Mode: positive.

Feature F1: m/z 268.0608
268.0612, 394 "C10H13F3NO2S+ (precursor)"
205.0700, 999 "C9H10F3NO+•"
190.0435, 46
185.0712, 35
136.0754, 585 "C8H10NO+"
122.0528, 34
108.0815, 43
107.0712, 64
Call: [M+H]+ of C10H12F3NO2S; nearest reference FC(F)(F)COc1ccnc(CS(C)=O)c1C, or a close isomer. Elutes at 0.4 min.

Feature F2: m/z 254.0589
254.0594, 999 "C10H12N3O3S+ (precursor)"
194.0334, 44
188.0775, 44
156.0443, 92
156.0114, 573 "C6H6NO2S+"
147.0757, 160
119.0579, 35
112.8947, 107
108.0436, 236 "C6H6NO+"
107.0629, 22
99.0552, 42 "C4H7N2O+"
93.0624, 31
92.0508, 147
65.0405, 64
Call: Likely formula C10H11N3O3S ([M+H]+, ion C10H12N3O3S+). Likely class: Benzene and substituted derivatives. (p = 0.96). Elutes at 0.4 min.

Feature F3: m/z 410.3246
410.3253, 330 "C24H44NO4+ (precursor)"
393.3201, 54
375.2894, 119 "C24H39O3+"
357.2789, 999 "C24H37O2+"
339.2697, 106 "C24H35O+"
321.2586, 32 "C24H33+"
215.1793, 33 "C16H23+"
195.1240, 57
Call: C24H40O4, [M+NH4]+: Deoxycholic acid or an isomer (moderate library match). CC(CCC(=O)O)C1CCC2C3CCC4CC(O)CCC4(C)C3CC(O)C12C Could also be ChenoDeoxyCholic acid (CC(CCC(=O)O)C1CCC2C3C(O)CC4CC(O)CCC4(C)C3CCC12C). Compound class: Steroids and steroid derivatives. Elutes at 0.7 min.

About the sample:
Organism: Homo sapiens
Method: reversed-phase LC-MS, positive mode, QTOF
Treatment: rest
Material: plasma
Clinical group: scleroderma, high risk, borderline pulmonary pressures
Dataset: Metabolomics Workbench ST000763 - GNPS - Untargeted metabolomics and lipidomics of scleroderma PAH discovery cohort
